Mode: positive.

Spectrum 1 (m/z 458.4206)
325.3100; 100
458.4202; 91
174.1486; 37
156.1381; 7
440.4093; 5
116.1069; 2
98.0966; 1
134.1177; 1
Ion C27H56NO4+, likely [M+H]+ of C27H55NO4; structure open. Likely class: Fatty Acyls. Confidence 0.94. tR 2224 s.
Peak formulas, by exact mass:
  m/z 458.4202 precursor
  m/z 440.4093 C27H54NO3+ (loss of H2O)
  m/z 325.3100 C21H41O2+
  m/z 174.1486 C9H20NO2+
  m/z 156.1381 C9H18NO+
Candidates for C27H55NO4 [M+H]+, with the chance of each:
  CCCCCCCCCCCCCCCCCC(=O)OC(C)CN(CC(C)O)CC(C)O (in silico) (10%)
  none of these (90%)

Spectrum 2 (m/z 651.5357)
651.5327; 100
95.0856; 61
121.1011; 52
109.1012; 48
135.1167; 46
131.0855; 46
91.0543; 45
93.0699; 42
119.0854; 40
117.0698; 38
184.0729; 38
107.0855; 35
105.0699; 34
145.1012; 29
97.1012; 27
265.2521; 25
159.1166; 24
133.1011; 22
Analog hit: DG 36:6 | [M+H-H2O]+ | delta +56.0626 | +C4H8. (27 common, 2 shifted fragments) Ion formula C43H71O4+. The formula is firmer than the structure. tR 2492 s.
Peak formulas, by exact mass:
  m/z 651.5327 precursor
  m/z 159.1166 C12H15+
  m/z 145.1012 C11H13+
  m/z 135.1167 C10H15+
  m/z 133.1011 C10H13+
  m/z 131.0855 C10H11+
  m/z 121.1011 C9H13+
  m/z 119.0854 C9H11+
  m/z 117.0698 C9H9+
  m/z 109.1012 C8H13+
  m/z 107.0855 C8H11+
  m/z 105.0699 C8H9+
  m/z 97.1012 C7H13+
  m/z 95.0856 C7H11+
  m/z 93.0699 C7H9+
  m/z 91.0543 C7H7+

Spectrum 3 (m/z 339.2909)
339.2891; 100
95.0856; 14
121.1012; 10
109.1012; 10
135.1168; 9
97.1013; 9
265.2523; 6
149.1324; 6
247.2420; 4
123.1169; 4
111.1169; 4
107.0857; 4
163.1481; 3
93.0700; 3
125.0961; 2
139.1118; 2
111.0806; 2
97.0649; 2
[M+H-H2O]+ of MG 18:1, C21H40O4; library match, given at the level the spectrum supports. The chain is known only by its carbons and double bonds. Class: monoacylglycerol. tR 2672 s.
Peak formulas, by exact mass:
  m/z 339.2891 precursor
  m/z 265.2523 C18H33O+ (loss of C3H6O2)
  m/z 247.2420 C18H31+ (loss of C3H8O3)
  m/z 163.1481 C12H19+
  m/z 149.1324 C11H17+
  m/z 139.1118 C9H15O+
  m/z 135.1168 C10H15+
  m/z 125.0961 C8H13O+
  m/z 123.1169 C9H15+
  m/z 121.1012 C9H13+
  m/z 111.1169 C8H15+
  m/z 111.0806 C7H11O+
  m/z 109.1012 C8H13+
  m/z 107.0857 C8H11+
  m/z 97.1013 C7H13+
  m/z 97.0649 C6H9O+
  m/z 95.0856 C7H11+
  m/z 93.0700 C7H9+

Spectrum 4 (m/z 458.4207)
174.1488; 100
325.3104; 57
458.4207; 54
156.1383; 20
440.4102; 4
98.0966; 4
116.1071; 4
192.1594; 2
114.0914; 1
Ion C27H56NO4+, likely [M+H]+ of C27H55NO4; structure open. Likely class: Fatty Acyls. Confidence 0.94. tR 2296 s.
Peak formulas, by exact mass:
  m/z 458.4207 precursor
  m/z 440.4102 C27H54NO3+ (loss of H2O)
  m/z 325.3104 C21H41O2+
  m/z 174.1488 C9H20NO2+
  m/z 156.1383 C9H18NO+
  m/z 98.0966 C6H12N+
Candidates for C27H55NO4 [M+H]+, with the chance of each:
  CCCCCCCCCCCCCCCCCC(=O)OC(C)CN(CC(C)O)CC(C)O (in silico) (10%)
  none of these (90%)

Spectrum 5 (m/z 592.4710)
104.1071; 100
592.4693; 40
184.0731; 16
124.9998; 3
Lipid LPC O-24:1 (C32H66NO6P, [M+H]+); chains and positions are not fixed. Confidence 0.94. tR 2437 s.
Peak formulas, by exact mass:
  m/z 592.4693 precursor
  m/z 184.0731 C5H15NO4P+
  m/z 104.1071 C5H14NO+

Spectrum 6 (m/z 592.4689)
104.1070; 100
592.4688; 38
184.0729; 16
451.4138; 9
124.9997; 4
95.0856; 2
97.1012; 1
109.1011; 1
Lipid LPC O-24:1 (C32H66NO6P, [M+H]+); chains and positions are not fixed. Confidence 0.93. tR 2574 s.
Peak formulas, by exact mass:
  m/z 592.4688 precursor
  m/z 451.4138 C29H55O3+
  m/z 184.0729 C5H15NO4P+
  m/z 104.1070 C5H14NO+

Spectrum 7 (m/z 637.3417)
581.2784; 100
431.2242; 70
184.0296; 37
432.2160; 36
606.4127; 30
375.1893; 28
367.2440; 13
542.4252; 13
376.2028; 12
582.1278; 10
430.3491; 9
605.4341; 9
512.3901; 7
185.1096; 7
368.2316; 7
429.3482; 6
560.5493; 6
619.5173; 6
Unassigned. tR 2602 s.

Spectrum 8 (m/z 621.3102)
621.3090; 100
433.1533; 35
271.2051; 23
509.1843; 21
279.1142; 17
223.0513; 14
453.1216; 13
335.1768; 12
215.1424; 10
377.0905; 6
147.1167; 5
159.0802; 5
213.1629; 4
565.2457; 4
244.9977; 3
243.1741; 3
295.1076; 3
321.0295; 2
Ion C33H51O7P2+, likely [M+H]+ of C33H50O7P2; structure open. Likely class: Benzene and substituted derivatives. Confidence 0.96. tR 2365 s.
Peak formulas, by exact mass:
  m/z 621.3090 precursor
  m/z 565.2457 C29H43O7P2+ (loss of C4H8)
  m/z 509.1843 C25H35O7P2+
  m/z 453.1216 C21H27O7P2+
  m/z 433.1533 C19H31O7P2+
  m/z 377.0905 C15H23O7P2+
  m/z 335.1768 C19H28O3P+
  m/z 321.0295 C11H15O7P2+
  m/z 295.1076 C8H25O7P2+
  m/z 279.1142 C15H20O3P+
  m/z 271.2051 C19H27O+
  m/z 244.9977 C5H11O7P2+
  m/z 243.1741 C17H23O+
  m/z 223.0513 C11H12O3P+
  m/z 215.1424 C15H19O+
  m/z 213.1629 C16H21+
  m/z 159.0802 C11H11O+
  m/z 147.1167 C11H15+
Candidates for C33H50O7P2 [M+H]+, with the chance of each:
  CC(C)(C)c1ccc(OP2OCC3(CO2)COP(=O)(Oc2ccc(C(C)(C)C)cc2C(C)(C)C)OC3)c(C(C)(C)C)c1 (30%)
  CC(C)(C)c1ccc(OP2(=O)OCC3(CO2)COP(=O)(c2ccc(C(C)(C)C)cc2C(C)(C)C)OC3)c(C(C)(C)C)c1 (in silico) (4%)
  none of these (66%)

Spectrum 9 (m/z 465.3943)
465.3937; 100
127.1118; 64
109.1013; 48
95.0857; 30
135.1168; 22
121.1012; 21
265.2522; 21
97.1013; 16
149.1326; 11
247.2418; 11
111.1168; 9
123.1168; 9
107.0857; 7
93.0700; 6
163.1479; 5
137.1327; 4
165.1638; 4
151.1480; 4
Ion C29H53O4+, likely [M+H-H2O]+ of C29H54O5; structure open. Likely class: Glycerolipids. Confidence 0.93. tR 2656 s.
Peak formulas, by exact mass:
  m/z 465.3937 precursor
  m/z 265.2522 C18H33O+
  m/z 247.2418 C18H31+
  m/z 165.1638 C12H21+
  m/z 163.1479 C12H19+
  m/z 151.1480 C11H19+
  m/z 149.1326 C11H17+
  m/z 137.1327 C10H17+
  m/z 135.1168 C10H15+
  m/z 127.1118 C8H15O+
  m/z 123.1168 C9H15+
  m/z 121.1012 C9H13+
  m/z 111.1168 C8H15+
  m/z 109.1013 C8H13+
  m/z 107.0857 C8H11+
  m/z 97.1013 C7H13+
  m/z 95.0857 C7H11+
  m/z 93.0700 C7H9+

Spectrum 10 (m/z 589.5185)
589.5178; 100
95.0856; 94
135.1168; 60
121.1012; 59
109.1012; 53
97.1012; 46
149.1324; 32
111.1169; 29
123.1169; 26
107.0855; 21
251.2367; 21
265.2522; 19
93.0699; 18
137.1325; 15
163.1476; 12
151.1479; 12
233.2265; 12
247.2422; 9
The ion is C38H69O4+. Likely class: Glycerolipids. Confidence 0.99. tR 2549 s.
Peak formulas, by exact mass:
  m/z 589.5178 precursor
  m/z 265.2522 C18H33O+
  m/z 251.2367 C17H31O+
  m/z 247.2422 C18H31+
  m/z 233.2265 C17H29+
  m/z 163.1476 C12H19+
  m/z 151.1479 C11H19+
  m/z 149.1324 C11H17+
  m/z 137.1325 C10H17+
  m/z 135.1168 C10H15+
  m/z 123.1169 C9H15+
  m/z 121.1012 C9H13+
  m/z 111.1169 C8H15+
  m/z 109.1012 C8H13+
  m/z 107.0855 C8H11+
  m/z 97.1012 C7H13+
  m/z 95.0856 C7H11+
  m/z 93.0699 C7H9+

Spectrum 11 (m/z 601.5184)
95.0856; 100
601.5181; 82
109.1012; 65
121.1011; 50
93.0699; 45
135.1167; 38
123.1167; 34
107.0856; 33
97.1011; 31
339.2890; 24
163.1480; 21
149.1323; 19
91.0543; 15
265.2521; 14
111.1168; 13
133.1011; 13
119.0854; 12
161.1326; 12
Ion C39H69O4+, likely [M+H-H2O]+ of C39H70O5; structure open. Likely class: Glycerolipids. Confidence 0.95. tR 2563 s.
Peak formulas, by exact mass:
  m/z 601.5181 precursor
  m/z 339.2890 C21H39O3+
  m/z 265.2521 C18H33O+
  m/z 163.1480 C12H19+
  m/z 161.1326 C12H17+
  m/z 149.1323 C11H17+
  m/z 135.1167 C10H15+
  m/z 133.1011 C10H13+
  m/z 123.1167 C9H15+
  m/z 121.1011 C9H13+
  m/z 119.0854 C9H11+
  m/z 111.1168 C8H15+
  m/z 109.1012 C8H13+
  m/z 107.0856 C8H11+
  m/z 97.1011 C7H13+
  m/z 95.0856 C7H11+
  m/z 93.0699 C7H9+
  m/z 91.0543 C7H7+

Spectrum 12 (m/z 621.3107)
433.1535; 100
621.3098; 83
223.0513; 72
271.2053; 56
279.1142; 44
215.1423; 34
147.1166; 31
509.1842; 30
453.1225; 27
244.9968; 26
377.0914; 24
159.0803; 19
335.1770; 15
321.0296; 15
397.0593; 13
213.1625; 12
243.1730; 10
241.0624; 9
Ion C33H51O7P2+, likely [M+H]+ of C33H50O7P2; structure open. Likely class: Benzene and substituted derivatives. Confidence 0.94. tR 2598 s.
Peak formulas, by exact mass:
  m/z 621.3098 precursor
  m/z 509.1842 C25H35O7P2+
  m/z 453.1225 C21H27O7P2+
  m/z 433.1535 C19H31O7P2+
  m/z 397.0593 C17H19O7P2+
  m/z 377.0914 C15H23O7P2+
  m/z 335.1770 C19H28O3P+
  m/z 279.1142 C15H20O3P+
  m/z 271.2053 C19H27O+
  m/z 244.9968 C5H11O7P2+
  m/z 241.0624 C11H14O4P+
  m/z 223.0513 C11H12O3P+
  m/z 215.1423 C15H19O+
  m/z 159.0803 C11H11O+
  m/z 147.1166 C11H15+
Candidates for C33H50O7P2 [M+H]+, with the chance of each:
  CC(C)(C)c1ccc(OP2OCC3(CO2)COP(=O)(Oc2ccc(C(C)(C)C)cc2C(C)(C)C)OC3)c(C(C)(C)C)c1 (30%)
  CC(C)(C)c1ccc(OP2(=O)OCC3(CO2)COP(=O)(c2ccc(C(C)(C)C)cc2C(C)(C)C)OC3)c(C(C)(C)C)c1 (in silico) (4%)
  none of these (66%)

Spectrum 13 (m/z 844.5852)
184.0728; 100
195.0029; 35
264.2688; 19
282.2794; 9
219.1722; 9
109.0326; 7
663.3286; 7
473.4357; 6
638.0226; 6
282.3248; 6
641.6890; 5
Precursor ion composition C49H83NO8P+; no structure assigned. tR 2449 s.
Peak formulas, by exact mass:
  m/z 473.4357 C32H57O2+
  m/z 282.2794 C18H36NO+
  m/z 264.2688 C18H34N+
  m/z 184.0728 C5H15NO4P+

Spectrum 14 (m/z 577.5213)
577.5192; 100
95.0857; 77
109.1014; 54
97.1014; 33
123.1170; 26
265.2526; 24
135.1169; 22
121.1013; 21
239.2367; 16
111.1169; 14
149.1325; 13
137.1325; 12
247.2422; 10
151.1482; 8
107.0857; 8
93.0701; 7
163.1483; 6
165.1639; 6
The ion is C37H69O4+. Likely class: Glycerolipids. Confidence 1.00. tR 2674 s.
Peak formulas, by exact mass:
  m/z 577.5192 precursor
  m/z 265.2526 C18H33O+
  m/z 247.2422 C18H31+
  m/z 239.2367 C16H31O+
  m/z 165.1639 C12H21+
  m/z 163.1483 C12H19+
  m/z 151.1482 C11H19+
  m/z 149.1325 C11H17+
  m/z 137.1325 C10H17+
  m/z 135.1169 C10H15+
  m/z 123.1170 C9H15+
  m/z 121.1013 C9H13+
  m/z 111.1169 C8H15+
  m/z 109.1014 C8H13+
  m/z 107.0857 C8H11+
  m/z 97.1014 C7H13+
  m/z 95.0857 C7H11+
  m/z 93.0701 C7H9+

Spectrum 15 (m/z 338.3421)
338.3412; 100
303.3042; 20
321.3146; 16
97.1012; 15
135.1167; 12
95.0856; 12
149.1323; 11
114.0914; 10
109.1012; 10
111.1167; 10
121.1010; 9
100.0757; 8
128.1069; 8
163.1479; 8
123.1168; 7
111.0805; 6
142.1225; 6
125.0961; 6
Ion C22H44NO+, likely [M+H]+ of C22H43NO; structure open. Likely class: Fatty Acyls. Confidence 0.96. tR 2190 s.
Peak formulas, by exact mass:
  m/z 338.3412 precursor
  m/z 321.3146 C22H41O+ (loss of NH3)
  m/z 303.3042 C22H39+ (loss of H2O + NH3)
  m/z 163.1479 C12H19+
  m/z 149.1323 C11H17+
  m/z 142.1225 C8H16NO+
  m/z 135.1167 C10H15+
  m/z 128.1069 C7H14NO+
  m/z 125.0961 C8H13O+
  m/z 123.1168 C9H15+
  m/z 121.1010 C9H13+
  m/z 114.0914 C6H12NO+
  m/z 111.1167 C8H15+
  m/z 111.0805 C7H11O+
  m/z 109.1012 C8H13+
  m/z 100.0757 C5H10NO+
  m/z 97.1012 C7H13+
  m/z 95.0856 C7H11+

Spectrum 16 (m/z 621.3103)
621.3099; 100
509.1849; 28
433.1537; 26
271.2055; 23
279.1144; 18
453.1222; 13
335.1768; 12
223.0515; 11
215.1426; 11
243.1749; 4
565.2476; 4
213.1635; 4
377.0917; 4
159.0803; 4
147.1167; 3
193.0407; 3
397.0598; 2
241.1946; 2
Ion C33H51O7P2+, likely [M+H]+ of C33H50O7P2; structure open. Likely class: Benzene and substituted derivatives. Confidence 0.96. tR 2236 s.
Peak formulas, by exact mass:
  m/z 621.3099 precursor
  m/z 565.2476 C29H43O7P2+ (loss of C4H8)
  m/z 509.1849 C25H35O7P2+
  m/z 453.1222 C21H27O7P2+
  m/z 433.1537 C19H31O7P2+
  m/z 397.0598 C17H19O7P2+
  m/z 377.0917 C15H23O7P2+
  m/z 335.1768 C19H28O3P+
  m/z 279.1144 C15H20O3P+
  m/z 271.2055 C19H27O+
  m/z 243.1749 C17H23O+
  m/z 241.1946 C18H25+
  m/z 223.0515 C11H12O3P+
  m/z 215.1426 C15H19O+
  m/z 213.1635 C16H21+
  m/z 159.0803 C11H11O+
  m/z 147.1167 C11H15+
Candidates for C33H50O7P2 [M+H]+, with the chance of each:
  CC(C)(C)c1ccc(OP2OCC3(CO2)COP(=O)(Oc2ccc(C(C)(C)C)cc2C(C)(C)C)OC3)c(C(C)(C)C)c1 (30%)
  CC(C)(C)c1ccc(OP2(=O)OCC3(CO2)COP(=O)(c2ccc(C(C)(C)C)cc2C(C)(C)C)OC3)c(C(C)(C)C)c1 (in silico) (4%)
  none of these (66%)

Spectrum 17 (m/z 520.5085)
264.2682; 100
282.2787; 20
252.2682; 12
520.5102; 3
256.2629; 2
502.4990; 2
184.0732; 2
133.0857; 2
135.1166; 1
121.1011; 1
Lipid: Cer 18:1;O2/16:0 (C34H67NO3, [M+H-H2O]+). Double-bond positions are not determined. tR 2219 s.
Peak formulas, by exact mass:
  m/z 520.5102 precursor
  m/z 282.2787 C18H36NO+
  m/z 264.2682 C18H34N+
  m/z 252.2682 C17H34N+

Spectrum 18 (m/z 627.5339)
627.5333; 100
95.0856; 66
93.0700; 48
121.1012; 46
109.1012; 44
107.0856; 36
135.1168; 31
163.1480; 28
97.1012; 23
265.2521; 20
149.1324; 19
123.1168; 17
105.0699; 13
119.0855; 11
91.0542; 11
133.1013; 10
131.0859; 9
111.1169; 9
Ion C41H71O4+, likely [M+H-H2O]+ of C41H72O5; structure open. Likely class: Glycerolipids. Confidence 0.99. tR 2585 s.
Peak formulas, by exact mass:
  m/z 627.5333 precursor
  m/z 265.2521 C18H33O+
  m/z 163.1480 C12H19+
  m/z 149.1324 C11H17+
  m/z 135.1168 C10H15+
  m/z 133.1013 C10H13+
  m/z 131.0859 C10H11+
  m/z 123.1168 C9H15+
  m/z 121.1012 C9H13+
  m/z 119.0855 C9H11+
  m/z 111.1169 C8H15+
  m/z 109.1012 C8H13+
  m/z 107.0856 C8H11+
  m/z 105.0699 C8H9+
  m/z 97.1012 C7H13+
  m/z 95.0856 C7H11+
  m/z 93.0700 C7H9+
  m/z 91.0542 C7H7+

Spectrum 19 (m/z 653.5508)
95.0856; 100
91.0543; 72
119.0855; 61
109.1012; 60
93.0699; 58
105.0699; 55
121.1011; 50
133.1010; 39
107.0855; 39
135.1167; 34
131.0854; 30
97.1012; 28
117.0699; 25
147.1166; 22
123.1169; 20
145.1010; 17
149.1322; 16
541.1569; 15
The ion is C43H73O4+. Likely class: Glycerolipids. Confidence 0.98. tR 2732 s.
Peak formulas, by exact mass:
  m/z 149.1322 C11H17+
  m/z 147.1166 C11H15+
  m/z 145.1010 C11H13+
  m/z 135.1167 C10H15+
  m/z 133.1010 C10H13+
  m/z 131.0854 C10H11+
  m/z 123.1169 C9H15+
  m/z 121.1011 C9H13+
  m/z 119.0855 C9H11+
  m/z 117.0699 C9H9+
  m/z 109.1012 C8H13+
  m/z 107.0855 C8H11+
  m/z 105.0699 C8H9+
  m/z 97.1012 C7H13+
  m/z 95.0856 C7H11+
  m/z 93.0699 C7H9+
  m/z 91.0543 C7H7+

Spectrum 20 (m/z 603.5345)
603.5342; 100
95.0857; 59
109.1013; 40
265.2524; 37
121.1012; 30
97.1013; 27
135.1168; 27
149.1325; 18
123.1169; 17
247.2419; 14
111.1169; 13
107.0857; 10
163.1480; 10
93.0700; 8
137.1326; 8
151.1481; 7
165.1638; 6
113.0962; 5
Ion C39H71O4+, likely [M+H-H2O]+ of C39H72O5; structure open. Likely class: Glycerolipids. Confidence 0.96. tR 2720 s.
Peak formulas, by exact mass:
  m/z 603.5342 precursor
  m/z 265.2524 C18H33O+
  m/z 247.2419 C18H31+
  m/z 165.1638 C12H21+
  m/z 163.1480 C12H19+
  m/z 151.1481 C11H19+
  m/z 149.1325 C11H17+
  m/z 137.1326 C10H17+
  m/z 135.1168 C10H15+
  m/z 123.1169 C9H15+
  m/z 121.1012 C9H13+
  m/z 113.0962 C7H13O+
  m/z 111.1169 C8H15+
  m/z 109.1013 C8H13+
  m/z 107.0857 C8H11+
  m/z 97.1013 C7H13+
  m/z 95.0857 C7H11+
  m/z 93.0700 C7H9+

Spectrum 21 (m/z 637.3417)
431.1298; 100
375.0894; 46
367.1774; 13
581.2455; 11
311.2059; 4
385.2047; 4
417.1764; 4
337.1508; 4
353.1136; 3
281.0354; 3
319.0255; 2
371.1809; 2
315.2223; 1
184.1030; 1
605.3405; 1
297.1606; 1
Formula only (level 4): C36H41FN8O2, [M+H]+. tR 2666 s.
Peak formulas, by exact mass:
  m/z 431.1298 C29H18FNO2+•
  m/z 385.2047 C21H26FN4O2+
  m/z 367.1774 C18H20FN8+

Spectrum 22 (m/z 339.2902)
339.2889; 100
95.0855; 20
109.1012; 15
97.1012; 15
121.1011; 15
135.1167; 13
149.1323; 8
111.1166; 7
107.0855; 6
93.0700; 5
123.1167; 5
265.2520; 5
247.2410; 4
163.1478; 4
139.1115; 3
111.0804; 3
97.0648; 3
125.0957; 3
The ion is C21H39O3+. Confidence 1.00. tR 2347 s.
Peak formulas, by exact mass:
  m/z 339.2889 precursor
  m/z 265.2520 C18H33O+ (loss of C3H6O2)
  m/z 247.2410 C18H31+ (loss of C3H8O3)
  m/z 163.1478 C12H19+
  m/z 149.1323 C11H17+
  m/z 139.1115 C9H15O+
  m/z 135.1167 C10H15+
  m/z 125.0957 C8H13O+
  m/z 123.1167 C9H15+
  m/z 121.1011 C9H13+
  m/z 111.1166 C8H15+
  m/z 111.0804 C7H11O+
  m/z 109.1012 C8H13+
  m/z 107.0855 C8H11+
  m/z 97.1012 C7H13+
  m/z 97.0648 C6H9O+
  m/z 95.0855 C7H11+
  m/z 93.0700 C7H9+

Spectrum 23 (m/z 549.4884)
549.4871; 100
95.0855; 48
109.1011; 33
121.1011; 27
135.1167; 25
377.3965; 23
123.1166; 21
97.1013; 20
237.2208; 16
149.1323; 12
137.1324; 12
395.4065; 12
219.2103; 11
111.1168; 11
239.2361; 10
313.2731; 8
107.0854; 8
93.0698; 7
Ion C35H65O4+, likely [M+H-H2O]+ of C35H66O5; structure open. Likely class: Glycerolipids. Confidence 0.90. tR 2414 s.
Peak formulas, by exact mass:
  m/z 549.4871 precursor
  m/z 313.2731 C19H37O3+
  m/z 239.2361 C16H31O+
  m/z 237.2208 C16H29O+
  m/z 219.2103 C16H27+
  m/z 149.1323 C11H17+
  m/z 137.1324 C10H17+
  m/z 135.1167 C10H15+
  m/z 123.1166 C9H15+
  m/z 121.1011 C9H13+
  m/z 111.1168 C8H15+
  m/z 109.1011 C8H13+
  m/z 107.0854 C8H11+
  m/z 97.1013 C7H13+
  m/z 95.0855 C7H11+
  m/z 93.0698 C7H9+

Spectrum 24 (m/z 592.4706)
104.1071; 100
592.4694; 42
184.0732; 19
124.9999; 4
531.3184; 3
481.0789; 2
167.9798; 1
Lipid LPC O-24:1 (C32H66NO6P, [M+H]+); chains and positions are not fixed. Confidence 0.94. tR 2309 s.
Peak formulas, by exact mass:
  m/z 592.4694 precursor
  m/z 184.0732 C5H15NO4P+
  m/z 104.1071 C5H14NO+

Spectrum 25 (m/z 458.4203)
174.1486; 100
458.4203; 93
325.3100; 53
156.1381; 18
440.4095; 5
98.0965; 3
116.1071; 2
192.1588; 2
The ion is C27H56NO4+. Likely class: Fatty Acyls. Confidence 0.99. tR 2358 s.
Peak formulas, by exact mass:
  m/z 458.4203 precursor
  m/z 440.4095 C27H54NO3+ (loss of H2O)
  m/z 325.3100 C21H41O2+
  m/z 174.1486 C9H20NO2+
  m/z 156.1381 C9H18NO+

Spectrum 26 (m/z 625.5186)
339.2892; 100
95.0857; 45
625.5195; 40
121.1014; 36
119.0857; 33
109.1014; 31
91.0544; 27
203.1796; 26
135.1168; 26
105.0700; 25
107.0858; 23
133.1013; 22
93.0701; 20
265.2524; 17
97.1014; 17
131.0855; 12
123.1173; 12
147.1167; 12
Ion C41H69O4+, likely [M+H-H2O]+ of C41H70O5; structure open. Likely class: Glycerolipids. Confidence 0.98. tR 2535 s.
Peak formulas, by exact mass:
  m/z 625.5195 precursor
  m/z 339.2892 C21H39O3+
  m/z 265.2524 C18H33O+
  m/z 203.1796 C15H23+
  m/z 147.1167 C11H15+
  m/z 135.1168 C10H15+
  m/z 133.1013 C10H13+
  m/z 131.0855 C10H11+
  m/z 123.1173 C9H15+
  m/z 121.1014 C9H13+
  m/z 119.0857 C9H11+
  m/z 109.1014 C8H13+
  m/z 107.0858 C8H11+
  m/z 105.0700 C8H9+
  m/z 97.1014 C7H13+
  m/z 95.0857 C7H11+
  m/z 93.0701 C7H9+
  m/z 91.0544 C7H7+

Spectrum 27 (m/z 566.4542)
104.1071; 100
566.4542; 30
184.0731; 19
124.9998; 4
The ion is C30H65NO6P+. Likely class: Glycerophospholipids. Confidence 1.00. tR 2390 s.
Peak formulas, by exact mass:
  m/z 566.4542 precursor
  m/z 184.0731 C5H15NO4P+
  m/z 104.1071 C5H14NO+

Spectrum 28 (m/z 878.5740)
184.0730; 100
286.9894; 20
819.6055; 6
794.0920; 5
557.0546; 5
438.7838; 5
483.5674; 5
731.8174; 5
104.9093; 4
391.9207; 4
Level 3: PC 44:12 | C52H80NO8P | [M+H]+. tR 2435 s.
Peak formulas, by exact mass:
  m/z 184.0730 C5H15NO4P+

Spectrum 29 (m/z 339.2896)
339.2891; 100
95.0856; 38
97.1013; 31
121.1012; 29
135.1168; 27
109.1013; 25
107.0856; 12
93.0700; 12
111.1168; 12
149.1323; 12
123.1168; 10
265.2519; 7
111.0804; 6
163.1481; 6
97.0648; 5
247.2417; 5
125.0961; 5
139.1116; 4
The ion is C21H39O3+. Confidence 1.00. tR 2613 s.
Peak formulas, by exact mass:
  m/z 339.2891 precursor
  m/z 265.2519 C18H33O+ (loss of C3H6O2)
  m/z 247.2417 C18H31+ (loss of C3H8O3)
  m/z 163.1481 C12H19+
  m/z 149.1323 C11H17+
  m/z 139.1116 C9H15O+
  m/z 135.1168 C10H15+
  m/z 125.0961 C8H13O+
  m/z 123.1168 C9H15+
  m/z 121.1012 C9H13+
  m/z 111.1168 C8H15+
  m/z 111.0804 C7H11O+
  m/z 109.1013 C8H13+
  m/z 107.0856 C8H11+
  m/z 97.1013 C7H13+
  m/z 97.0648 C6H9O+
  m/z 95.0856 C7H11+
  m/z 93.0700 C7H9+

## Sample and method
Species: Homo sapiens
MS platform: LTQ Orbitrap Velos
Treatment: mock infection
Time: 36 h
Material: cultured lung cells, lipid extract
Method: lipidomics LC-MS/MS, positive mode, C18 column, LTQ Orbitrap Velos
Strain: Calu-3
Extract: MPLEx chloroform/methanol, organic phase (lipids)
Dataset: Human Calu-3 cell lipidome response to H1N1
Tags: omics, lipidomics, H7N9
Accession: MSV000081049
